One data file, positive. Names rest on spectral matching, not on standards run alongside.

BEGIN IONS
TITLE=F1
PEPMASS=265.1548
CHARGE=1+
55.055 5 C4H7+
59.050 1
83.049 1 C5H7O+
96.044 1
101.060 6 C5H9O2+
122.071 8
123.092 2 C7H11N2+
144.048 2
153.041 1
165.102 27 C9H13N2O+
166.106 2
207.113 1 C11H15N2O2+
220.108 1
265.155 100 C14H21N2O3+ (precursor)
END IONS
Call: Composition C14H21N2O3+; not identified further. It comes off at 0.7 min.

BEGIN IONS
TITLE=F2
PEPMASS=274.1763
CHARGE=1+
70.065 20 C4H8N+
72.081 41 C4H10N+
84.081 6 C5H10N+
86.097 9 C5H12N+
100.076 8 C5H10NO+
118.087 12 C5H12NO2+
129.102 100 C6H13N2O+
130.106 7
130.123 17 C7H16NO+
138.092 6 C8H12NO+
157.097 28 C7H13N2O2+
174.066 5
229.927 5
256.118 11
END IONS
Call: Ion C12H24N3O4+, likely [M+H]+ of C12H23N3O4; structure open. It comes off at 0.8 min.
Structure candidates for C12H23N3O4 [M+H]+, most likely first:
  0.45 Gly-Val-Val, CC(C)C(NC(=O)C(NC(=O)CN)C(C)C)C(=O)O
  0.05 Val-Gly-Val, CC(C)C(N)C(=O)NCC(=O)NC(C(=O)O)C(C)C
  0.50 not listed

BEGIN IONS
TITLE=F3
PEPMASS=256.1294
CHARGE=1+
70.065 22 C4H8N+
87.044 12 C4H7O2+
110.060 16 C6H8NO+
126.055 12 C6H8NO2+
127.039 72 C6H7O3+
128.071 19 C6H10NO2+
130.050 18 C5H8NO3+
133.032 10
140.107 28 C8H14NO+
146.093 14 C5H12N3O2+
170.081 37 C8H12NO3+
210.124 15 C10H16N3O2+
237.123 9
256.129 100 C11H18N3O4+ (precursor)
END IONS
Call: Ion C11H18N3O4+, likely [M+H]+ of C11H17N3O4; structure open. It comes off at 0.7 min.

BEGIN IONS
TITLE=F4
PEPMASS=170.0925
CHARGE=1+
70.065 18 C4H8N+
84.045 37 C4H6NO+
97.029 12 C5H5O2+
100.076 10 C5H10NO+
100.112 33
110.060 12 C6H8NO+
124.076 11
124.087 16 C6H10N3+
130.050 28
130.087 16 C6H12NO2+
152.071 19
152.082 100 C7H10N3O+
153.055 11
170.093 89 C7H12N3O2+ (precursor)
END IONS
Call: Ion C7H12N3O2+, likely [M+H]+ of C7H11N3O2; structure open. It comes off at 0.4 min.
Structure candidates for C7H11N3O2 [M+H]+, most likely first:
  0.26 4-(1H-imidazol-2-ylamino)butanoic acid, O=C(O)CCCNc1ncc[nH]1
  0.74 not listed

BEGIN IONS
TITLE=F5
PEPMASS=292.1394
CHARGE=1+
67.055 7 C5H7+
70.065 7 C4H8N+
84.081 11 C5H10N+
85.065 44 C5H9O+
126.055 51 C6H8NO2+
128.071 9 C6H10NO2+
148.097 11 C6H14NO3+
160.061 10 C6H10NO4+
210.113 100 C11H16NO3+
211.116 14
256.118 30 C12H18NO5+
268.891 10
274.128 23 C12H20NO6+
292.139 14 C12H22NO7+ (precursor)
END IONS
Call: Ion C12H22NO7+, likely [M+H]+ of C12H21NO7; structure open. It comes off at 0.7 min.

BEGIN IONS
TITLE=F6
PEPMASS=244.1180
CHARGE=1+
70.066 48 C4H8N+
84.081 33 C5H10N+
86.060 54 C4H8NO+
86.097 46 C5H12N+
98.060 31 C5H8NO+
100.076 58 C5H10NO+
101.060 34 C5H9O2+
112.076 29 C6H10NO+
116.071 33 C5H10NO2+
121.065 30 C8H9O+
136.076 33 C8H10NO+
154.086 100 C8H12NO2+
226.108 73 C11H16NO4+
244.118 30 C11H18NO5+ (precursor)
END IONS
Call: Ion C11H18NO5+, likely [M+H]+ of C11H17NO5; structure open. It comes off at 0.8 min.
Structure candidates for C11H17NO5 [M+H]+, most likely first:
  0.11 CC(C)C(NC(=O)CC=CCC(=O)O)C(=O)O (in silico)
  0.09 2-(cyclobutanecarbonylamino)hexanedioic acid, O=C(O)CCCC(NC(=O)C1CCC1)C(=O)O
  0.05 2-(3-methylbut-2-enoylamino)hexanedioic acid, CC(C)=CC(=O)NC(CCCC(=O)O)C(=O)O
  0.04 CC(CCC(=O)O)C(=O)N1CCCC1C(=O)O
  0.71 not listed

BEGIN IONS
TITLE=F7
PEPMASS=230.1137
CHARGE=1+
70.065 20 C4H8N+
72.081 9 C4H10N+
81.034 15 C5H5O+
86.097 11 C5H12N+
87.044 7 C4H7O2+
98.060 7 C5H8NO+
101.060 7 C5H9O2+
114.092 6 C6H12NO+
138.103 15 C7H12N3+
144.077 10 C5H10N3O2+
184.108 7 C8H14N3O2+
200.103 9 C8H14N3O3+
212.103 6 C9H14N3O3+
230.113 100 C9H16N3O4+ (precursor)
END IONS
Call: Ion C9H16N3O4+, likely [M+H]+ of C9H15N3O4; structure open. It comes off at 0.4 min.

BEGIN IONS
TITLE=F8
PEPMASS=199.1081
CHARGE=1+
82.065 16 C5H8N+
94.065 22 C6H8N+
108.081 6 C7H10N+
120.081 10 C8H10N+
126.092 8 C7H12NO+
128.951 11
138.092 6 C8H12NO+
154.086 58 C8H12NO2+
155.070 6 C8H11O3+
156.102 100 C8H14NO2+
157.105 10
181.097 6 C9H13N2O2+
182.081 24 C9H12NO3+
199.108 14 C9H15N2O3+ (precursor)
END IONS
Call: Best ion formula, uncertain: C9H15N2O3+. It comes off at 0.6 min.

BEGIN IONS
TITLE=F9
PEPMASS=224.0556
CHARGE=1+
55.055 24 C4H7+
80.050 9 C5H6N+
82.065 8
83.049 9 C5H7O+
101.060 44
108.044 100 C6H6NO+
123.044 15 C7H7O2+
124.076 9 C7H10NO+
126.055 71 C6H8NO2+
160.039 10 C9H6NO2+
178.050 32 C9H8NO3+
206.045 18 C10H8NO4+
207.113 41
208.097 9
END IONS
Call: Ion C10H10NO5+, likely [M+H]+ of C10H9NO5; structure open. It comes off at 0.7 min.

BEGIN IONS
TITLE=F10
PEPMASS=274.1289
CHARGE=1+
55.055 10 C4H7+
70.066 8 C4H8N+
101.060 25 C5H9O2+
111.044 7 C6H7O2+
150.092 8 C9H12NO+
156.102 11 C8H14NO2+
193.123 7
196.097 20 C10H14NO3+
212.091 7 C10H14NO4+
214.108 8 C10H16NO4+
232.117 7
238.107 10 C12H16NO4+
256.118 33 C12H18NO5+
274.129 100 C12H20NO6+ (precursor)
END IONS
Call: Composition C12H20NO6+; not identified further. It comes off at 1.1 min.

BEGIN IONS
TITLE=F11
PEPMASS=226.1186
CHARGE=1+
55.055 14 C4H7+
87.044 13 C4H7O2+
90.977 7
101.060 13 C5H9O2+
126.055 44 C6H8NO2+
136.076 9 C8H10NO+
140.082 13 C6H10N3O+
151.112 9
182.081 9 C9H12NO3+
190.098 6 C10H12N3O+
208.108 100 C10H14N3O2+
209.111 11
210.112 7
226.119 75 C10H16N3O3+ (precursor)
END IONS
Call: Ion C10H16N3O3+, likely [M+H]+ of C10H15N3O3; structure open. It comes off at 1.1 min.
Structure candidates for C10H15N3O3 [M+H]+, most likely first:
  0.07 O=C(O)CCCn1nc2n(c1=O)CCCC2
  0.07 4-[(4-methoxy-6-methylpyrimidin-2-yl)amino]butanoic acid, COc1cc(C)nc(NCCCC(=O)O)n1
  0.86 not listed

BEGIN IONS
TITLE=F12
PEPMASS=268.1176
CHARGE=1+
101.060 29 C5H9O2+
109.065 29 C7H9O+
134.097 21 C9H12N+
176.107 100 C11H14NO+
177.111 17
180.102 28 C10H14NO2+
192.102 54 C11H14NO2+
204.102 66 C12H14NO2+
209.129 26
222.113 36 C12H16NO3+
227.067 17
251.139 27
255.062 23
268.118 38 C13H18NO5+ (precursor)
END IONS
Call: Composition C13H18NO5+; not identified further. It comes off at 1.2 min.

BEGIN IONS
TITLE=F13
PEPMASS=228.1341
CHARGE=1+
70.065 15 C4H8N+
84.044 5 C4H6NO+
100.076 5 C5H10NO+
101.060 4 C5H9O2+
116.071 9 C5H10NO2+
181.097 4 C9H13N2O2+
192.113 18 C10H14N3O+
198.124 3 C9H16N3O2+
209.092 5
209.129 6
210.113 4
210.124 23 C10H16N3O2+
211.127 3
228.134 100 C10H18N3O3+ (precursor)
END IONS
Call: Composition C10H18N3O3+; not identified further. It comes off at 0.6 min.
Structure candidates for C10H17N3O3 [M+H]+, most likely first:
  0.17 CC(O)CNC(Cc1cncn1C)C(=O)O
  0.08 CC(CO)NC(Cc1cncn1C)C(=O)O
  0.75 not listed

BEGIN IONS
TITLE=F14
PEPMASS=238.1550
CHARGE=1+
55.055 18 C4H7+
101.060 32 C5H9O2+
109.076 50 C6H9N2+
121.076 24 C7H9N2+
122.060 16 C7H8NO+
130.087 28 C6H12NO2+
139.087 36 C7H11N2O+
152.082 25 C7H10N3O+
179.118 16 C10H15N2O+
192.102 37 C11H14NO2+
193.931 18
220.108 33
220.144 100 C12H18N3O+
221.128 20 C12H17N2O2+
END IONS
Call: Best ion formula, uncertain: C12H20N3O2+. It comes off at 0.6 min.

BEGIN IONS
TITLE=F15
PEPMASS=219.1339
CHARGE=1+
60.045 29 C2H6NO+
72.045 8 C3H6NO+
85.065 8 C5H9O+
86.097 20 C5H12N+
90.055 100 C3H8NO2+
95.060 6 C5H7N2+
103.075 6 C5H11O2+
116.034 12 C4H6NO3+
124.076 9 C7H10NO+
132.102 23 C6H14NO2+
173.129 15 C8H17N2O2+
176.118 10
184.097 20 C9H14NO3+
202.108 33 C9H16NO4+
END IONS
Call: Ion C9H19N2O4+, likely [M+H]+ of C9H18N2O4; structure open. Class: Carboxylic acids and derivatives. It comes off at 0.6 min.
Structure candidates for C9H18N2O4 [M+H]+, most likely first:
  0.47 Pantothenamide, CC(C)(CO)C(O)C(=O)NCCC(N)=O
  0.04 CC(C)(CN)C(O)C(=O)NCCC(=O)O
  0.49 not listed

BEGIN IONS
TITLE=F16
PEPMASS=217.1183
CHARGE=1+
70.065 23 C4H8N+
72.081 18 C4H10N+
74.060 100 C3H8NO+
84.081 10 C5H10N+
86.097 15 C5H12N+
87.044 10
100.076 12 C5H10NO+
101.060 16
116.071 65 C5H10NO2+
118.086 21
173.129 18
200.092 13
200.129 19
217.118 25 C9H17N2O4+ (precursor)
END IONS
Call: Tentative: H-thr-pro-oh (C9H16N2O4, [M+H]+), CC(O)C(N)C(=O)N1CCCC1C(=O)O, or a close isomer. Belongs to Organic acids and derivatives / Carboxylic acids and derivatives. It comes off at 0.3 min.

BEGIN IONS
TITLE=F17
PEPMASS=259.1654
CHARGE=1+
55.055 4 C4H7+
70.066 5 C4H8N+
84.044 14 C4H6NO+
86.097 22 C5H12N+
100.076 3 C5H10NO+
101.060 31 C5H9O2+
102.055 5 C4H8NO2+
129.066 3 C5H9N2O2+
132.102 23 C6H14NO2+
197.129 20 C10H17N2O2+
198.113 8 C10H16NO3+
216.123 6 C10H18NO4+
243.134 18 C11H19N2O4+
259.165 100 C12H23N2O4+ (precursor)
END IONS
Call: Composition C12H23N2O4+; not identified further. Class: Carboxylic acids and derivatives. It comes off at 0.7 min.

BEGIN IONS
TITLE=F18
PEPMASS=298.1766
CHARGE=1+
81.045 27 C4H5N2+
107.060 20 C6H7N2+
124.087 25 C6H10N3+
125.071 34 C6H9N2O+
142.098 27 C6H12N3O+
154.097 16 C7H12N3O+
182.093 24 C8H12N3O2+
234.112 15 C13H16NO3+
262.155 14 C14H20N3O2+
279.134 13
280.118 23
280.166 100 C14H22N3O3+
281.169 16
298.176 77 C14H24N3O4+ (precursor)
END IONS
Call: Ion C14H24N3O4+, likely [M+H]+ of C14H23N3O4; structure open. Class: Fatty Acyls. It comes off at 0.8 min.
Structure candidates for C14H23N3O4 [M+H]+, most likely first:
  0.20 O=C(O)CCCCCCC(=O)NC(CO)Cc1cnc[nH]1 (in silico)
  0.80 not listed

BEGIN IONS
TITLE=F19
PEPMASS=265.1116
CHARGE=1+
55.055 1
70.065 2
81.045 3
84.081 4
99.044 1
101.060 3
122.071 100 C6H8N3+
123.068 1
123.075 7
130.087 12
144.048 25 C6H10NOS+
145.051 2
246.134 2
248.113 2
END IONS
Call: Composition C12H17N4OS+; not identified further. Class: Diazines. It comes off at 0.3 min.

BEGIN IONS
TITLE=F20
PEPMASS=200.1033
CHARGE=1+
70.065 13 C4H8N+
82.065 5 C5H8N+
84.044 5 C4H6NO+
87.044 6 C4H7O2+
114.066 12 C4H8N3O+
128.071 100 C6H10NO2+
138.103 9 C7H12N3+
142.086 9 C7H12NO2+
154.098 15 C7H12N3O+
154.123 8
156.066 10 C7H10NO3+
156.102 22
182.093 47 C8H12N3O2+
200.103 69 C8H14N3O3+ (precursor)
END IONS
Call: Best ion formula, uncertain: C8H14N3O3+. It comes off at 0.4 min.

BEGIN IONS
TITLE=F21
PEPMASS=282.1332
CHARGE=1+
55.055 12 C4H7+
83.049 4
100.076 13 C5H10NO+
101.060 55 C5H9O2+
118.086 100 C5H12NO2+
119.090 5
123.044 53 C7H7O2+
135.092 4
163.087 5
165.055 30 C9H9O3+
181.097 6
182.118 16 C10H16NO2+
265.118 5
282.132 6 C14H20NO5+ (precursor)
END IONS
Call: Best ion formula, uncertain: C14H20NO5+. It comes off at 0.6 min.
Structure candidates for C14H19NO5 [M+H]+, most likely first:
  0.11 CC(C)C(NC(=O)CCc1ccc(O)c(O)c1)C(=O)O (in silico)
  0.89 not listed

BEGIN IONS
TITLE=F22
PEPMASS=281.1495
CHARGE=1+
55.055 39 C4H7+
59.050 5 C3H7O+
70.065 8 C4H8N+
83.049 12 C5H7O+
84.081 16 C5H10N+
101.060 62 C5H9O2+
120.081 8 C8H10N+
135.092 12 C8H11N2+
136.062 6
163.087 32 C9H11N2O+
181.097 37 C9H13N2O2+
182.081 5 C9H12NO3+
263.139 6 C14H19N2O3+
281.150 100 C14H21N2O4+ (precursor)
END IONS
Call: Composition C14H21N2O4+; not identified further. This ion alone may not settle the call. It comes off at 0.5 min.

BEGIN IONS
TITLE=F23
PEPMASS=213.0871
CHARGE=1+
88.076 13 C4H10NO+
96.044 5 C5H6NO+
106.065 9 C7H8N+
124.040 13 C6H6NO2+
124.076 6 C7H10NO+
150.055 20 C8H8NO2+
151.076 8
154.123 19
167.071 5
178.050 100 C9H8NO3+
179.053 13
196.061 56 C9H10NO4+
196.097 8
197.064 7
END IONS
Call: Composition C9H13N2O4+; not identified further. It comes off at 1.1 min.

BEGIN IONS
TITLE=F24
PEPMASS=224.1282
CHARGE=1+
55.055 19 C4H7+
101.060 37 C5H9O2+
120.081 11 C8H10N+
124.076 67 C7H10NO+
126.055 23 C6H8NO2+
137.964 8
141.959 9
155.975 16
161.107 21
166.123 11 C10H16NO+
177.957 10
200.973 16
207.113 53
224.128 100 C12H18NO3+ (precursor)
END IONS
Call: Composition C12H18NO3+; not identified further. It comes off at 1.0 min.

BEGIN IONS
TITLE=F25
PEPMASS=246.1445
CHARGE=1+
83.049 6 C5H7O+
86.060 6 C4H8NO+
86.097 8 C5H12N+
87.044 9 C4H7O2+
100.076 24 C5H10NO+
101.060 20 C5H9O2+
104.071 12 C4H10NO2+
118.086 15 C5H12NO2+
141.102 8 C7H13N2O+
166.086 12 C9H12NO2+
187.108 6 C8H15N2O3+
200.129 8
212.092 11
246.145 100 C10H20N3O4+ (precursor)
END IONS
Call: Ion C10H20N3O4+, likely [M+H]+ of C10H19N3O4; structure open. Class: Carboxylic acids and derivatives. It comes off at 0.5 min.
Structure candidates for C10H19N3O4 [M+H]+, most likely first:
  0.06 Asparaginyl-Isoleucine, CCC(C)C(NC(=O)C(N)CC(N)=O)C(=O)O
  0.05 Asn-Leu, CC(C)CC(NC(=O)C(N)CC(N)=O)C(=O)O
  0.89 not listed

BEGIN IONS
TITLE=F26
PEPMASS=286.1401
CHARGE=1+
70.065 19 C4H8N+
84.081 14 C5H10N+
101.060 13 C5H9O2+
116.071 12 C5H10NO2+
128.071 15 C6H10NO2+
140.071 14 C7H10NO2+
144.102 23 C7H14NO2+
196.108 12 C9H14N3O2+
206.045 15
211.108 24 C10H15N2O3+
241.118 15 C11H17N2O4+
268.129 25 C12H18N3O4+
269.113 23 C12H17N2O5+
286.140 100 C12H20N3O5+ (precursor)
END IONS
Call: Composition C12H20N3O5+; not identified further. It comes off at 0.4 min.

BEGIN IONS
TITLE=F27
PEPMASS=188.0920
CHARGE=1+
69.070 6 C5H9+
72.081 7 C4H10N+
84.045 72 C4H6NO+
86.097 86 C5H12N+
96.081 12 C6H10N+
124.076 17 C7H10NO+
128.071 8 C6H10NO2+
130.050 13 C5H8NO3+
142.087 25 C7H12NO2+
142.123 22
144.139 16
170.081 100 C8H12NO3+
171.085 10
188.093 12 C8H14NO4+ (precursor)
END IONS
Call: Composition C8H14NO4+; not identified further. Class: Carboxylic acids and derivatives. It comes off at 0.4 min.

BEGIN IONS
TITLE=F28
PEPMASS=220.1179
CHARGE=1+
60.045 18 C2H6NO+
84.081 20 C5H10N+
86.097 19 C5H12N+
100.076 23 C5H10NO+
101.060 24 C5H9O2+
102.055 13 C4H8NO2+
112.076 39 C6H10NO+
121.076 24
132.102 17 C6H14NO2+
156.102 100 C8H14NO2+
173.129 20
174.113 36 C8H16NO3+
184.097 21 C9H14NO3+
202.108 59 C9H16NO4+
END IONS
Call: Ion C9H18NO5+, likely [M+H]+ of C9H17NO5; structure open. It comes off at 0.5 min.

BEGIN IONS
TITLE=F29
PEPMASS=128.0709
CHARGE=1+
56.050 19 C3H6N+
71.049 17 C4H7O+
82.065 45 C5H8N+
83.049 11 C5H7O+
84.045 69 C4H6NO+
84.081 20 C5H10N+
86.060 17 C4H8NO+
97.008 16
100.024 16
100.039 22 C4H6NO2+
100.076 100 C5H10NO+
105.003 12
110.024 17
128.071 43 C6H10NO2+ (precursor)
END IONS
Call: Composition C6H10NO2+; not identified further. Possibly an in-source product of F26. It comes off at 0.5 min.

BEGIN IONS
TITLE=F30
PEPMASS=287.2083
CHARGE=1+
60.056 29
70.065 27 C4H8N+
72.081 28 C4H10N+
84.081 11 C5H10N+
112.087 8 C5H10N3+
114.103 15 C5H12N3+
130.098 19 C5H12N3O+
158.092 11 C6H12N3O2+
182.154 65 C11H20NO+
184.170 25 C11H22NO+
228.159 16 C12H22NO3+
261.055 9
270.181 13 C13H24N3O3+
287.208 100 C13H27N4O3+ (precursor)
END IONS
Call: Ion C13H27N4O3+, likely [M+H]+ of C13H26N4O3; structure open. Class: Carboxylic acids and derivatives. It comes off at 1.1 min.

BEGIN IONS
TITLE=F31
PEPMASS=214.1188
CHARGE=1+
55.055 5 C4H7+
70.065 47 C4H8N+
72.081 28 C4H10N+
82.065 5 C5H8N+
101.060 6 C5H9O2+
116.071 58 C5H10NO2+
126.092 7 C7H12NO+
142.086 5 C7H12NO2+
152.071 9 C8H10NO2+
168.113 6 C8H14N3O+
170.081 6 C8H12NO3+
196.108 48 C9H14N3O2+
198.076 8
214.119 100 C9H16N3O3+ (precursor)
END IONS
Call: Ion C9H16N3O3+, likely [M+H]+ of C9H15N3O3; structure open. It comes off at 0.4 min.
Structure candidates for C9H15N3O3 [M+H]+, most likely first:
  0.10 CC(C)C(NC(=O)C=CC(=N)N)C(=O)O (in silico)
  0.90 not listed

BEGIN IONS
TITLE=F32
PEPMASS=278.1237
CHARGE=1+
70.065 11 C4H8N+
84.081 10 C5H10N+
100.076 9 C5H10NO+
101.060 24 C5H9O2+
112.076 12 C6H10NO+
116.071 18 C5H10NO2+
130.087 22 C6H12NO2+
142.086 100 C7H12NO2+
149.023 9 C8H5O3+
170.081 24 C8H12NO3+
188.092 76 C8H14NO4+
206.103 44 C8H16NO5+
261.123 10
278.123 12 C11H20NO7+ (precursor)
END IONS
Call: Ion C11H20NO7+, likely [M+H]+ of C11H19NO7; structure open. Class: Carboxylic acids and derivatives. It comes off at 0.6 min.

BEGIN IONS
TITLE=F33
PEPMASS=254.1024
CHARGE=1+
55.055 16 C4H7+
89.060 21 C4H9O2+
101.060 26 C5H9O2+
103.039 5 C4H7O3+
112.039 7 C5H6NO2+
133.086 16 C6H13O3+
136.076 9 C8H10NO+
140.035 88 C6H6NO3+
141.038 5
154.050 100 C7H8NO3+
155.053 7
235.144 8
239.149 13
254.102 16 C12H16NO5+ (precursor)
END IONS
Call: Ion C12H16NO5+, likely [M+H]+ of C12H15NO5; structure open. It comes off at 1.0 min.
